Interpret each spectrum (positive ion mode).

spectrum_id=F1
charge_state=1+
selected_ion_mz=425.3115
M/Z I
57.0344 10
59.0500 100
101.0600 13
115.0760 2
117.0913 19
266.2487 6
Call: Putatively PPG (7) (C21H44O8, [M+H]+): CC(O)COC(C)COC(C)COC(C)COC(C)COC(C)COC(C)CO. (Organooxygen compounds). tR 4 s.
Assigned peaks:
m/z 57.0344 C3H5O+
m/z 59.0500 C3H7O+
m/z 115.0760 C6H11O2+
m/z 117.0913 C6H13O2+

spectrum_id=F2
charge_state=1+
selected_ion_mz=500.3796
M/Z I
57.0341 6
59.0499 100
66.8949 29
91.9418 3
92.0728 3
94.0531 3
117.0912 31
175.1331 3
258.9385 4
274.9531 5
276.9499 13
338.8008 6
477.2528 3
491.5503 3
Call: PPG (8), CC(O)COC(C)COC(C)COC(C)COC(C)COC(C)COC(C)COC(C)CO or a close isomer (C24H50O9, [M+NH4]+). Class: Organooxygen compounds. (p = 0.94). tR 18 s.
Chance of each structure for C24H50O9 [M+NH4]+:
PPG (8), CC(O)COC(C)COC(C)COC(C)COC(C)COC(C)COC(C)COC(C)CO (35%)
CC(O)COC(C)COC(C)COC(C)COCC(C)OCC(C)OCC(C)OCC(C)O (10%)
not listed (55%)
Assigned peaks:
m/z 57.0341 C3H5O+
m/z 59.0499 C3H7O+
m/z 117.0912 C6H13O2+

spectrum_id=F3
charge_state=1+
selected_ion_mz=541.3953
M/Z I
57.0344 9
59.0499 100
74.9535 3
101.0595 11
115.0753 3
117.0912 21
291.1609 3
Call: PPG (9), CC(O)COC(C)COC(C)COC(C)COC(C)COC(C)COC(C)COC(C)COC(C)CO or a close isomer (C27H56O10, [M+H]+). Class: Organooxygen compounds. (p = 0.92). tR 28 s.
Chance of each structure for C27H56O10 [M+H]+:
PPG (9), CC(O)COC(C)COC(C)COC(C)COC(C)COC(C)COC(C)COC(C)COC(C)CO (47%)
not listed (53%)
Assigned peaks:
m/z 57.0344 C3H5O+
m/z 59.0499 C3H7O+
m/z 101.0595 C5H9O2+
m/z 117.0912 C6H13O2+

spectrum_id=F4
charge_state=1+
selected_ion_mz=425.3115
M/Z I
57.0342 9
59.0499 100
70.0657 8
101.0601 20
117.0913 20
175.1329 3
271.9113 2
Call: PPG (7), CC(O)COC(C)COC(C)COC(C)COC(C)COC(C)COC(C)CO or a close isomer (C21H44O8, [M+H]+). Class: Organooxygen compounds. (p = 0.95). tR 35 s.
Chance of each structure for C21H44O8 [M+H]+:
PPG (7), CC(O)COC(C)COC(C)COC(C)COC(C)COC(C)COC(C)CO (49%)
not listed (51%)
Assigned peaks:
m/z 57.0342 C3H5O+
m/z 59.0499 C3H7O+
m/z 101.0601 C5H9O2+
m/z 117.0913 C6H13O2+

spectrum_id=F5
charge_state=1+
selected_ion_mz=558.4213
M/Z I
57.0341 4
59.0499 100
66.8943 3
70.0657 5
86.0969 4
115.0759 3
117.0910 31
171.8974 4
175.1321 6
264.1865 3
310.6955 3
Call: PPG (9), CC(O)COC(C)COC(C)COC(C)COC(C)COC(C)COC(C)COC(C)COC(C)CO or a close isomer (C27H56O10, [M+NH4]+). Class: Organooxygen compounds. (p = 0.93). tR 208 s.
Chance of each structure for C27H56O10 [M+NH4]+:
PPG (9), CC(O)COC(C)COC(C)COC(C)COC(C)COC(C)COC(C)COC(C)COC(C)CO (48%)
not listed (52%)
Assigned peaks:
m/z 59.0499 C3H7O+
m/z 117.0910 C6H13O2+

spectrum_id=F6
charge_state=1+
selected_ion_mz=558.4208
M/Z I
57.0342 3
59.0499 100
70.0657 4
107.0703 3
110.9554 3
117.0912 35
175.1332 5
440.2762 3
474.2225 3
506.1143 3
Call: PPG (9), CC(O)COC(C)COC(C)COC(C)COC(C)COC(C)COC(C)COC(C)COC(C)CO or a close isomer (C27H56O10, [M+NH4]+). Class: Organooxygen compounds. (p = 0.93). tR 260 s.
Chance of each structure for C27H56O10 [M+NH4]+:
PPG (9), CC(O)COC(C)COC(C)COC(C)COC(C)COC(C)COC(C)COC(C)COC(C)CO (48%)
not listed (52%)
Assigned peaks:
m/z 59.0499 C3H7O+
m/z 117.0912 C6H13O2+
m/z 175.1332 C9H19O3+

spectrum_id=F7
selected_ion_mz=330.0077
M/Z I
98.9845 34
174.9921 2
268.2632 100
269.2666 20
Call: Not annotated. tR 262 s.

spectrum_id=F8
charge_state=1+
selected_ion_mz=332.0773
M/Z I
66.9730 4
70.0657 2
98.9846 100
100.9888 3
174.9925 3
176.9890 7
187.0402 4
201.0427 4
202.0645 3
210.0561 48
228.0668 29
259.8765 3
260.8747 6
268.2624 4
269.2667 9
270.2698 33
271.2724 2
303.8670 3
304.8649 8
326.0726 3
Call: Unknown. tR 269 s.

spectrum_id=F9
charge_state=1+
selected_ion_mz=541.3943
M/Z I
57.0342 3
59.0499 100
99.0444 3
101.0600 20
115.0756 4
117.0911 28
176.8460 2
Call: Level 2: PPG (9) | C27H56O10 | [M+H]+ | CC(O)COC(C)COC(C)COC(C)COC(C)COC(C)COC(C)COC(C)COC(C)CO. (Organic oxygen compounds / Organooxygen compounds). tR 300 s.
Assigned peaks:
m/z 57.0342 C3H5O+
m/z 59.0499 C3H7O+
m/z 115.0756 C6H11O2+
m/z 117.0911 C6H13O2+

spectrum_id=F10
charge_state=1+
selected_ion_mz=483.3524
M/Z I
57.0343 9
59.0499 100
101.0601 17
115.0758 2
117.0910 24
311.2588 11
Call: Neutral formula C24H50O9 ([M+H]+); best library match PPG (8), SMILES C(OC(C)COC(C)COC(C)COC(C)COC(C)CO)C(C)OCC(C)OCC(C)O. Belongs to Organic oxygen compounds / Organooxygen compounds. tR 363 s.
Assigned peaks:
m/z 57.0343 C3H5O+
m/z 59.0499 C3H7O+
m/z 115.0758 C6H11O2+
m/z 117.0910 C6H13O2+

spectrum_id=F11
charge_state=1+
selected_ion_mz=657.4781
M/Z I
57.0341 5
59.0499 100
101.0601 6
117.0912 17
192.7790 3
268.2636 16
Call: [M+H]+ of C33H68O12: PPG (11), CC(O)COC(C)COC(C)COC(C)COC(C)COC(C)COC(C)COC(C)COC(C)COC(C)COC(C)CO. Class: Organooxygen compounds. (p = 0.92). tR 395 s.
Chance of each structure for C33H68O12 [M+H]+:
PPG (11), CC(O)COC(C)COC(C)COC(C)COC(C)COC(C)COC(C)COC(C)COC(C)COC(C)COC(C)CO (92%)
not listed (8%)
Assigned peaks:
m/z 57.0341 C3H5O+
m/z 59.0499 C3H7O+
m/z 101.0601 C5H9O2+
m/z 117.0912 C6H13O2+

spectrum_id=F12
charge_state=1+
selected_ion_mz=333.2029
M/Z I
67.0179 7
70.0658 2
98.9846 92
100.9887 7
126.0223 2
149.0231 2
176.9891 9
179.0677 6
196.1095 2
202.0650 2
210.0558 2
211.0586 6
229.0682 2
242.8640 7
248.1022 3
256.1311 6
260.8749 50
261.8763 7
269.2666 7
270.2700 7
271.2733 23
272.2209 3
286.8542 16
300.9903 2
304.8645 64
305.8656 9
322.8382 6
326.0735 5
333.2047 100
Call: No annotation. tR 465 s.

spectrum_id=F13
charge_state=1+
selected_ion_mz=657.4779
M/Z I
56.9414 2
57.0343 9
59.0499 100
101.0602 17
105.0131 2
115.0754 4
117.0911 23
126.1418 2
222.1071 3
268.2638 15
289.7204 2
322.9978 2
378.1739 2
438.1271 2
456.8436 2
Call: [M+H]+ of C33H68O12: PPG (11), CC(O)COC(C)COC(C)COC(C)COC(C)COC(C)COC(C)COC(C)COC(C)COC(C)COC(C)CO. Class: Organooxygen compounds. (p = 0.91). tR 471 s.
Chance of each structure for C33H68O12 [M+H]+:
PPG (11), CC(O)COC(C)COC(C)COC(C)COC(C)COC(C)COC(C)COC(C)COC(C)COC(C)COC(C)CO (91%)
not listed (9%)
Assigned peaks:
m/z 57.0343 C3H5O+
m/z 59.0499 C3H7O+
m/z 101.0602 C5H9O2+
m/z 117.0911 C6H13O2+

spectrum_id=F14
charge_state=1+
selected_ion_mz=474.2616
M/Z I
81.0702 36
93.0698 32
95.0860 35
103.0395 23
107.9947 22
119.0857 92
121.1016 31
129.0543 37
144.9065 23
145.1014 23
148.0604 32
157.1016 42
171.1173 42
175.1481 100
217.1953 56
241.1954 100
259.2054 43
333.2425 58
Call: Fragments are those of a lysophosphatidylethanolamine. Mass fits LPE 18:4, C23H40NO7P, as [M+H]+. Double-bond position and branching are not determined. tR 472 s.
Assigned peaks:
m/z 81.0702 C6H9+
m/z 93.0698 C7H9+
m/z 95.0860 C7H11+
m/z 103.0395 C4H7O3+
m/z 119.0857 C9H11+
m/z 121.1016 C9H13+
m/z 129.0543 C6H9O3+
m/z 145.1014 C11H13+
m/z 148.0604 C5H10NO4+
m/z 157.1016 C12H13+
m/z 171.1173 C13H15+
m/z 175.1481 C13H19+
m/z 217.1953 C16H25+
m/z 241.1954 C18H25+
m/z 333.2425 C21H33O3+

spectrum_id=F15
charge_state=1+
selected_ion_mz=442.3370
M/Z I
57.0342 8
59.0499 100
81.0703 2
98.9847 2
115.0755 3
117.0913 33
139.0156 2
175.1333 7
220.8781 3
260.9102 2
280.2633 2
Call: PPG (7), CC(O)COC(C)COC(C)COC(C)COC(C)COC(C)COC(C)CO or a close isomer (C21H44O8, [M+NH4]+). Class: Organooxygen compounds. (p = 0.92). tR 518 s.
Chance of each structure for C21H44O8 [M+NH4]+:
PPG (7), CC(O)COC(C)COC(C)COC(C)COC(C)COC(C)COC(C)CO (34%)
CC(O)COCC(C)OCC(C)OCC(C)OCC(C)OCC(C)OCC(C)O (6%)
not listed (60%)
Assigned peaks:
m/z 57.0342 C3H5O+
m/z 59.0499 C3H7O+
m/z 117.0913 C6H13O2+
m/z 175.1333 C9H19O3+

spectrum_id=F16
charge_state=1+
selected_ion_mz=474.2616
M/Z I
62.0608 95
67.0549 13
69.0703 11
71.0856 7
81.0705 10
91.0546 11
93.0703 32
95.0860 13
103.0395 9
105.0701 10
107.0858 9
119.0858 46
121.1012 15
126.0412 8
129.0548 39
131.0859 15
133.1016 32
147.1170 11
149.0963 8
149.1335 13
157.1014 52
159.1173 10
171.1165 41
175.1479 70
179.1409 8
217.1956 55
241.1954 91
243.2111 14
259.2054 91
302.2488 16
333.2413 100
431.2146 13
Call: Fragments are those of a lysophosphatidylethanolamine. Mass fits LPE 18:4, C23H40NO7P, as [M+H]+. tR 522 s.
Assigned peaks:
m/z 62.0608 C2H8NO+
m/z 67.0549 C5H7+
m/z 69.0703 C5H9+
m/z 71.0856 C5H11+
m/z 81.0705 C6H9+
m/z 91.0546 C7H7+
m/z 93.0703 C7H9+
m/z 95.0860 C7H11+
m/z 103.0395 C4H7O3+
m/z 105.0701 C8H9+
m/z 107.0858 C8H11+
m/z 119.0858 C9H11+
m/z 121.1012 C9H13+
m/z 129.0548 C6H9O3+
m/z 131.0859 C10H11+
m/z 133.1016 C10H13+
m/z 147.1170 C11H15+
m/z 149.0963 C10H13O+
m/z 149.1335 C11H17+
m/z 157.1014 C12H13+
m/z 159.1173 C12H15+
m/z 171.1165 C13H15+
m/z 175.1479 C13H19+
m/z 217.1956 C16H25+
m/z 241.1954 C18H25+
m/z 243.2111 C18H27+
m/z 259.2054 C18H27O+
m/z 302.2488 C20H32NO+

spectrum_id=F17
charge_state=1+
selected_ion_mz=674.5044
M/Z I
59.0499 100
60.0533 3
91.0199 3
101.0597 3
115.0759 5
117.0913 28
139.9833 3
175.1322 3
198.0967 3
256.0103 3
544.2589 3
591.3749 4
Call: [M+NH4]+ of C33H68O12: PPG (11), CC(O)COC(C)COC(C)COC(C)COC(C)COC(C)COC(C)COC(C)COC(C)COC(C)COC(C)CO. Class: Organooxygen compounds. (p = 0.92). tR 563 s.
Chance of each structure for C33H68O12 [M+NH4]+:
PPG (11), CC(O)COC(C)COC(C)COC(C)COC(C)COC(C)COC(C)COC(C)COC(C)COC(C)COC(C)CO (92%)
not listed (8%)
Assigned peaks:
m/z 59.0499 C3H7O+
m/z 115.0759 C6H11O2+
m/z 117.0913 C6H13O2+

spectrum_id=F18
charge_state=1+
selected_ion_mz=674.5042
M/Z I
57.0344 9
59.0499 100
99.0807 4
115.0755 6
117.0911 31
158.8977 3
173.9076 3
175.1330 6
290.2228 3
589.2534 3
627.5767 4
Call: [M+NH4]+ of C33H68O12: PPG (11), CC(O)COC(C)COC(C)COC(C)COC(C)COC(C)COC(C)COC(C)COC(C)COC(C)COC(C)CO. Class: Organooxygen compounds. (p = 0.93). tR 590 s.
Chance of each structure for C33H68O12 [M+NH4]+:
PPG (11), CC(O)COC(C)COC(C)COC(C)COC(C)COC(C)COC(C)COC(C)COC(C)COC(C)COC(C)CO (93%)
not listed (7%)
Assigned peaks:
m/z 57.0344 C3H5O+
m/z 59.0499 C3H7O+
m/z 115.0755 C6H11O2+
m/z 117.0911 C6H13O2+
m/z 175.1330 C9H19O3+

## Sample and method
Sample origin: Bathymodiolus puteoserpentis
Instrument: Q Exactive
Preparation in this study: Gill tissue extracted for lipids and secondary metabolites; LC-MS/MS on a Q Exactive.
Material: gill tissue
Title: Bathymodiolus comp
